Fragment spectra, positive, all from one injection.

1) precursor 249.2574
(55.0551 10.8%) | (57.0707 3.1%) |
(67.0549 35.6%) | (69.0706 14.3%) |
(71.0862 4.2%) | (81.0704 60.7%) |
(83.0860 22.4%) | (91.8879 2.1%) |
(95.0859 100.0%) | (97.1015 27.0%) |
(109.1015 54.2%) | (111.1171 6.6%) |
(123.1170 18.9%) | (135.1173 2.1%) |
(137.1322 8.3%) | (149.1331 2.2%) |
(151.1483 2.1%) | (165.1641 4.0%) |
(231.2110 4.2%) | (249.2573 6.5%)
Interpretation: Composition C18H33+; not identified further. Elutes at 9 s.
Assigned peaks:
- 55.0551 C4H7+ (loss of C14H26)
- 67.0549 C5H7+ (loss of C13H26)
- 69.0706 C5H9+ (loss of C13H24)
- 71.0862 C5H11+ (loss of C13H22)
- 81.0704 C6H9+ (loss of C12H24)
- 83.0860 C6H11+ (loss of C12H22)
- 95.0859 C7H11+ (loss of C11H22)
- 97.1015 C7H13+ (loss of C11H20)
- 109.1015 C8H13+ (loss of C10H20)
- 111.1171 C8H15+ (loss of C10H18)
- 123.1170 C9H15+ (loss of C9H18)
- 137.1322 C10H17+ (loss of C8H16)
- 165.1641 C12H21+ (loss of C6H12)
- 249.2573 C18H33+ precursor

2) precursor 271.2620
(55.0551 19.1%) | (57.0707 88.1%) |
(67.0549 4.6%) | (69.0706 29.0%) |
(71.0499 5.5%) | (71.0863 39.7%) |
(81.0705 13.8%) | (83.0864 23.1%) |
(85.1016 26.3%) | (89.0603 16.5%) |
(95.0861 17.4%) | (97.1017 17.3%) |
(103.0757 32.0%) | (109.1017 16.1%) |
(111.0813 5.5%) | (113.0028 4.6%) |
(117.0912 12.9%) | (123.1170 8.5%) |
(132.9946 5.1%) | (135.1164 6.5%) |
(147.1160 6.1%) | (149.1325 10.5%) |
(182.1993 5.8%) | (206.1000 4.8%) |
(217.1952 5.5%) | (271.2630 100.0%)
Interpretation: C17H35O2+; most likely C17H34O2 as [M+H]+. No structure assigned. Likely class: Fatty Acyls. Elutes at 20 s.
Assigned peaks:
- 55.0551 C4H7+
- 57.0707 C4H9+
- 67.0549 C5H7+
- 69.0706 C5H9+
- 71.0499 C4H7O+
- 71.0863 C5H11+
- 81.0705 C6H9+ (loss of C11H26O2)
- 83.0864 C6H11+ (loss of C11H24O2)
- 85.1016 C6H13+ (loss of C11H22O2)
- 95.0861 C7H11+ (loss of C10H24O2)
- 97.1017 C7H13+ (loss of C10H22O2)
- 103.0757 C5H11O2+ (loss of C12H24)
- 109.1017 C8H13+ (loss of C9H22O2)
- 111.0813 C7H11O+ (loss of C10H24O)
- 117.0912 C6H13O2+ (loss of C11H22)
- 123.1170 C9H15+ (loss of C8H20O2)
- 135.1164 C10H15+ (loss of C7H20O2)
- 149.1325 C11H17+ (loss of C6H18O2)
- 271.2630 C17H35O2+ precursor
Possible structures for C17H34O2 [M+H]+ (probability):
- Methyl hexadecanoate, CCCCCCCCCCCCCCCC(=O)OC, p=0.37
- not listed, p=0.63

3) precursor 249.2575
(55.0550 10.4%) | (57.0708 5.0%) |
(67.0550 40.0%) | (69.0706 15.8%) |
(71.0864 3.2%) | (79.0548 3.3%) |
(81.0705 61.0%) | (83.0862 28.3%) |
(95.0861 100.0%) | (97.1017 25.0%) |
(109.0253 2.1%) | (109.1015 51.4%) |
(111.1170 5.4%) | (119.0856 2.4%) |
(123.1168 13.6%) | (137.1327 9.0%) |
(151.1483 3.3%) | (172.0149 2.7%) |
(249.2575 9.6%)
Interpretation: Composition C18H33+; not identified further. Elutes at 46 s.
Assigned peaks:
- 55.0550 C4H7+ (loss of C14H26)
- 57.0708 C4H9+ (loss of C14H24)
- 67.0550 C5H7+ (loss of C13H26)
- 69.0706 C5H9+ (loss of C13H24)
- 81.0705 C6H9+ (loss of C12H24)
- 83.0862 C6H11+ (loss of C12H22)
- 95.0861 C7H11+ (loss of C11H22)
- 97.1017 C7H13+ (loss of C11H20)
- 109.1015 C8H13+ (loss of C10H20)
- 111.1170 C8H15+ (loss of C10H18)
- 123.1168 C9H15+ (loss of C9H18)
- 137.1327 C10H17+ (loss of C8H16)
- 249.2575 C18H33+ precursor

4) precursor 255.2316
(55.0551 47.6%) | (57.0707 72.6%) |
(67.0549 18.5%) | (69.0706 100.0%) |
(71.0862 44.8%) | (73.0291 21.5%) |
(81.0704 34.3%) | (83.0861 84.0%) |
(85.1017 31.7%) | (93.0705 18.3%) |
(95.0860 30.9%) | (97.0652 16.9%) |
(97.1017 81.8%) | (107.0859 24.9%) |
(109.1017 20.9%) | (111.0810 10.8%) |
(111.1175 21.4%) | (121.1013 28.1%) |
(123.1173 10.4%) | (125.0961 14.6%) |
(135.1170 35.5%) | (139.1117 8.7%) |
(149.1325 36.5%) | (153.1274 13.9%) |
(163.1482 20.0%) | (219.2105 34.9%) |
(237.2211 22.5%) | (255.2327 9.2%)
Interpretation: Composition C16H31O2+; not identified further. Elutes at 51 s.
Assigned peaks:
- 55.0551 C4H7+
- 57.0707 C4H9+ (loss of C12H22O2)
- 67.0549 C5H7+ (loss of C11H24O2)
- 69.0706 C5H9+ (loss of C11H22O2)
- 71.0862 C5H11+ (loss of C11H20O2)
- 73.0291 C3H5O2+ (loss of C13H26)
- 81.0704 C6H9+ (loss of C10H22O2)
- 83.0861 C6H11+ (loss of C10H20O2)
- 85.1017 C6H13+ (loss of C10H18O2)
- 93.0705 C7H9+ (loss of C9H22O2)
- 95.0860 C7H11+ (loss of C9H20O2)
- 97.0652 C6H9O+ (loss of C10H22O)
- 97.1017 C7H13+ (loss of C9H18O2)
- 107.0859 C8H11+ (loss of C8H20O2)
- 109.1017 C8H13+ (loss of C8H18O2)
- 111.0810 C7H11O+ (loss of C9H20O)
- 111.1175 C8H15+ (loss of C8H16O2)
- 121.1013 C9H13+ (loss of C7H18O2)
- 123.1173 C9H15+ (loss of C7H16O2)
- 125.0961 C8H13O+ (loss of C8H18O)
- 135.1170 C10H15+ (loss of C6H16O2)
- 139.1117 C9H15O+ (loss of C7H16O)
- 153.1274 C10H17O+ (loss of C6H14O)
- 219.2105 C16H27+ (loss of 2 H2O)
- 237.2211 C16H29O+ (loss of H2O)
- 255.2327 C16H31O2+ precursor

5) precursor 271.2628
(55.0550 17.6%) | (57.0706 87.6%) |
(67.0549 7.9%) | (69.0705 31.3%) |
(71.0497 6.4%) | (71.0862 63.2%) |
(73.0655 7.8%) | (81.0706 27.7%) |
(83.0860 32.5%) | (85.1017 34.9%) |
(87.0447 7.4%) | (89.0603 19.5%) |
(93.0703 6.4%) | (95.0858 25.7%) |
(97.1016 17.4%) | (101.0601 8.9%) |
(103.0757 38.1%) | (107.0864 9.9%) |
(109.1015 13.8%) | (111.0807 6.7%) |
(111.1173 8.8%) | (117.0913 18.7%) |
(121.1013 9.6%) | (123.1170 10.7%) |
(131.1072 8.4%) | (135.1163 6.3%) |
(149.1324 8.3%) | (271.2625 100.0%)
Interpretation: C17H35O2+; most likely C17H34O2 as [M+H]+. No structure assigned. Likely class: Fatty Acyls. Elutes at 57 s.
Assigned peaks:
- 55.0550 C4H7+
- 57.0706 C4H9+
- 67.0549 C5H7+
- 69.0705 C5H9+
- 71.0497 C4H7O+
- 71.0862 C5H11+
- 73.0655 C4H9O+ (loss of C13H26O)
- 81.0706 C6H9+ (loss of C11H26O2)
- 83.0860 C6H11+ (loss of C11H24O2)
- 85.1017 C6H13+ (loss of C11H22O2)
- 87.0447 C4H7O2+ (loss of C13H28)
- 93.0703 C7H9+ (loss of C10H26O2)
- 95.0858 C7H11+ (loss of C10H24O2)
- 97.1016 C7H13+ (loss of C10H22O2)
- 101.0601 C5H9O2+ (loss of C12H26)
- 103.0757 C5H11O2+ (loss of C12H24)
- 107.0864 C8H11+ (loss of C9H24O2)
- 109.1015 C8H13+ (loss of C9H22O2)
- 111.0807 C7H11O+ (loss of C10H24O)
- 111.1173 C8H15+ (loss of C9H20O2)
- 117.0913 C6H13O2+ (loss of C11H22)
- 121.1013 C9H13+ (loss of C8H22O2)
- 123.1170 C9H15+ (loss of C8H20O2)
- 131.1072 C7H15O2+ (loss of C10H20)
- 135.1163 C10H15+ (loss of C7H20O2)
- 149.1324 C11H17+ (loss of C6H18O2)
- 271.2625 C17H35O2+ precursor
Possible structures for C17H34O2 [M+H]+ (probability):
- Methyl hexadecanoate, CCCCCCCCCCCCCCCC(=O)OC, p=0.38
- not listed, p=0.62

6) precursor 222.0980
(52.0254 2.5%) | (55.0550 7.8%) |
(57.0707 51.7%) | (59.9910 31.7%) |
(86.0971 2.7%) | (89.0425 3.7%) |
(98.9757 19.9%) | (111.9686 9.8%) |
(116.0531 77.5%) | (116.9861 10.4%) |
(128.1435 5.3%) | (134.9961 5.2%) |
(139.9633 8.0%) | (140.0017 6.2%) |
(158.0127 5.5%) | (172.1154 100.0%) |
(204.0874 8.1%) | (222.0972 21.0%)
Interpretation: C9H20NOS2+; most likely C9H19NOS2 as [M+H]+. No structure assigned. Likely class: Organonitrogen compounds. Elutes at 246 s.
Assigned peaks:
- 55.0550 C4H7+ (loss of C5H13NOS2)
- 57.0707 C4H9+ (loss of C5H11NOS2)
- 59.9910 CH2NS+ (loss of C8H18OS)
- 116.0531 C5H10NS+ (loss of C4H10OS)
- 128.1435 C8H18N+ (loss of CH2OS2)
- 172.1154 C9H18NS+ (loss of H2OS)
- 204.0874 C9H18NS2+ (loss of H2O)
- 222.0972 C9H20NOS2+ precursor
Possible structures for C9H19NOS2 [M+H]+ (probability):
- hydroxy N,N-dibutylcarbamodithioate, CCCCN(CCCC)C(=S)SO, p=0.37
- not listed, p=0.63

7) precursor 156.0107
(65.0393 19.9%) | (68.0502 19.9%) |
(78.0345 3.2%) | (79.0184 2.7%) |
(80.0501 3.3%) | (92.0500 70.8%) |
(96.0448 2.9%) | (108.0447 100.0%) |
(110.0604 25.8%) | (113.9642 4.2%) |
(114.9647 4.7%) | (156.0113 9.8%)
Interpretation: C6H7NO3S, seen as [M+H-H2O]+; assigned to Sulfanilic acid, Nc1ccc(S(=O)(=O)O)cc1. Likely class: Benzene and substituted derivatives. Elutes at 266 s.
Assigned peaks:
- 65.0393 C5H5+ (loss of CHNO2S)
- 68.0502 C4H6N+ (loss of C2O2S)
- 92.0500 C6H6N+ (*c1ccc(N)cc1)
- 108.0447 C6H6NO+ (loss of OS)
- 113.9642 C3NO2S+ (loss of C3H6)
- 156.0113 C6H6NO2S+ precursor
Possible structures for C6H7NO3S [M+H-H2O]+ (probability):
- Sulfanilic acid, Nc1ccc(S(=O)(=O)O)cc1, p=0.99
- not listed, p=0.01

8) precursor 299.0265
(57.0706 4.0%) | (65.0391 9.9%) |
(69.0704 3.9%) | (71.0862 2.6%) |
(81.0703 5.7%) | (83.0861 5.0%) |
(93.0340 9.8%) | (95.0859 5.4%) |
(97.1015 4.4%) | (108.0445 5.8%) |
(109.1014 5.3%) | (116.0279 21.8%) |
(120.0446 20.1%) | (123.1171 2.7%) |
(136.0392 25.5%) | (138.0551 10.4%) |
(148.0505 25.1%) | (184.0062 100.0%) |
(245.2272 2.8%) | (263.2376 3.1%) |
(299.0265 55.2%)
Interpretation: C10H11N4O3S2+; most likely C10H10N4O3S2 as [M+H]+. No structure assigned. Likely class: Benzene and substituted derivatives. Elutes at 299 s.
Assigned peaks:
- 65.0391 C5H5+
- 81.0703 C6H9+
- 93.0340 C6H5O+
- 95.0859 C7H11+
- 108.0445 C6H6NO+ (loss of C4H5N3O2S2)
- 116.0279 C3H6N3S+ (loss of C7H5NO3S)
- 120.0446 C7H6NO+ (loss of C3H5N3O2S2)
- 136.0392 C7H6NO2+ (loss of C3H5N3OS2)
- 138.0551 C7H8NO2+ (loss of C3H3N3OS2)
- 148.0505 C7H6N3O+ (loss of C3H5NO2S2)
- 184.0062 C7H6NO3S+ (loss of C3H5N3S)
- 299.0265 C10H11N4O3S2+ precursor
Possible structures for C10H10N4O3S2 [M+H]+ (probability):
- Cc1nnc(NS(=O)(=O)c2ccc(NC=O)cc2)s1 (in silico), p=0.22
- not listed, p=0.78

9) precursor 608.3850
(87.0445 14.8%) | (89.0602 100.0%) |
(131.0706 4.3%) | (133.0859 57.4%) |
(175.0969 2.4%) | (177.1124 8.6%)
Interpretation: C26H54O14, seen as [M+NH4]+; assigned to HO-PEG13-OH, OCCOCCOCCOCCOCCOCCOCCOCCOCCOCCOCCOCCOCCO. Likely class: Organooxygen compounds. Elutes at 316 s.
Assigned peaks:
- 87.0445 C4H7O2+
- 89.0602 C4H9O2+ (*CCOCCO)
- 131.0706 C6H11O3+
- 133.0859 C6H13O3+ (*CCOCCOCCO)
- 177.1124 C8H17O4+ (*CCOCCOCCOCCO)
Possible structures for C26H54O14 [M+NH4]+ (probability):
- HO-PEG13-OH, OCCOCCOCCOCCOCCOCCOCCOCCOCCOCCOCCOCCOCCO, p=0.97
- not listed, p=0.03

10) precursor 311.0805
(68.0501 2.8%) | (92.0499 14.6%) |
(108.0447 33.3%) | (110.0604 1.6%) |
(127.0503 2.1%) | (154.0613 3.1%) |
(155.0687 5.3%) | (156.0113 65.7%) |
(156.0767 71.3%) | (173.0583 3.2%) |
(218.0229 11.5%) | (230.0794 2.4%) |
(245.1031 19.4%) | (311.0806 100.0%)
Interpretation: Composition C12H15N4O4S+; not identified further. Likely class: Benzene and substituted derivatives. Elutes at 398 s.
Assigned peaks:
- 92.0499 C6H6N+
- 108.0447 C6H6NO+
- 154.0613 C6H8N3O2+ (loss of C6H7NO2S)
- 156.0113 C6H6NO2S+ (loss of C6H9N3O2)
- 156.0767 C6H10N3O2+ (loss of C6H5NO2S)
- 218.0229 C6H8N3O4S+ (loss of C6H7N)
- 245.1031 C12H13N4O2+ (loss of H2O2S)
- 311.0806 C12H15N4O4S+ precursor

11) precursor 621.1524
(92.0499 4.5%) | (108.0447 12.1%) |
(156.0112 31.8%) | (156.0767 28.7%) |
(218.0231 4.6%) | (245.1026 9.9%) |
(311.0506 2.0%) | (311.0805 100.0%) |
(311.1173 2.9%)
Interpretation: Composition C24H29N8O8S2+; not identified further. Likely class: Benzene and substituted derivatives. Elutes at 401 s.
Assigned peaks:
- 92.0499 C6H6N+
- 108.0447 C6H6NO+
- 156.0112 C6H6NO2S+
- 156.0767 C6H10N3O2+
- 218.0231 C6H8N3O4S+

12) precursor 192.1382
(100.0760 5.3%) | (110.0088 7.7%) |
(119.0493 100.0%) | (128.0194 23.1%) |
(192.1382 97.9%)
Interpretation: Composition C12H18NO+; not identified further. Elutes at 489 s.
Assigned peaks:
- 100.0760 C5H10NO+ (loss of C7H8)
- 119.0493 C8H7O+ (loss of C4H11N)
- 192.1382 C12H18NO+ precursor

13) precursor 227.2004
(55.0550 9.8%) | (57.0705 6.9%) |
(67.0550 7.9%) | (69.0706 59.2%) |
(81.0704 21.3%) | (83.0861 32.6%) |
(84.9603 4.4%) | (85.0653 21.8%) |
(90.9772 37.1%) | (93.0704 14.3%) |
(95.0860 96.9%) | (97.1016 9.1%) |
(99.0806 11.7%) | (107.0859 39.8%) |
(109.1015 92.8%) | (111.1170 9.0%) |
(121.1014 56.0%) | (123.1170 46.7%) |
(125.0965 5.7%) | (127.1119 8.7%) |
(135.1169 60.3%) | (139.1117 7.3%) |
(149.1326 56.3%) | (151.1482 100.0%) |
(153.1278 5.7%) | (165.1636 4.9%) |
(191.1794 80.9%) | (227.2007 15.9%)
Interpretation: C14H27O2+; most likely C14H26O2 as [M+H]+. No structure assigned. Elutes at 617 s.
Assigned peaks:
- 55.0550 C4H7+ (loss of C10H20O2)
- 57.0705 C4H9+ (loss of C10H18O2)
- 67.0550 C5H7+ (loss of C9H20O2)
- 69.0706 C5H9+ (loss of C9H18O2)
- 81.0704 C6H9+ (loss of C8H18O2)
- 83.0861 C6H11+ (loss of C8H16O2)
- 85.0653 C5H9O+ (loss of C9H18O)
- 93.0704 C7H9+ (loss of C7H18O2)
- 95.0860 C7H11+ (loss of C7H16O2)
- 97.1016 C7H13+ (loss of C7H14O2)
- 99.0806 C6H11O+ (loss of C8H16O)
- 107.0859 C8H11+ (loss of C6H16O2)
- 109.1015 C8H13+ (loss of C6H14O2)
- 111.1170 C8H15+ (loss of C6H12O2)
- 121.1014 C9H13+ (loss of C5H14O2)
- 123.1170 C9H15+ (loss of C5H12O2)
- 125.0965 C8H13O+ (loss of C6H14O)
- 127.1119 C8H15O+ (loss of C6H12O)
- 139.1117 C9H15O+ (loss of C5H12O)
- 149.1326 C11H17+ (loss of C3H10O2)
- 151.1482 C11H19+ (loss of C3H8O2)
- 153.1278 C10H17O+ (loss of C4H10O)
- 165.1636 C12H21+ (loss of C2H6O2)
- 191.1794 C14H23+ (loss of 2 H2O)
- 227.2007 C14H27O2+ precursor

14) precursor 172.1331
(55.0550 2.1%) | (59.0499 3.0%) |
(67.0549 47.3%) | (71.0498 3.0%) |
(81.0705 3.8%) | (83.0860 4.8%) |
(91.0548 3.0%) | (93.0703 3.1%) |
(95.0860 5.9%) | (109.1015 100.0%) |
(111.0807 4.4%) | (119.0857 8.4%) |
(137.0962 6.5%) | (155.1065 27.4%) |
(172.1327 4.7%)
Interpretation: Composition C9H18NO2+; not identified further. Elutes at 692 s.
Assigned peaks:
- 67.0549 C5H7+ (loss of C4H11NO2)
- 83.0860 C6H11+ (loss of C3H7NO2)
- 95.0860 C7H11+ (loss of C2H7NO2)
- 109.1015 C8H13+ (loss of CH5NO2)
- 111.0807 C7H11O+ (loss of C2H7NO)
- 119.0857 C9H11+ (loss of 2 H2O + NH3)
- 137.0962 C9H13O+ (loss of H2O + NH3)
- 155.1065 C9H15O2+ (loss of NH3)
- 172.1327 C9H18NO2+ precursor

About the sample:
The study covers: Bacteroides thetaiotaomicron VPI-5482, Bacteroides vulgatus ATCC 8482, Akkermansia muciniphila ATCC BAA-835
MS platform: Q Exactive
Method: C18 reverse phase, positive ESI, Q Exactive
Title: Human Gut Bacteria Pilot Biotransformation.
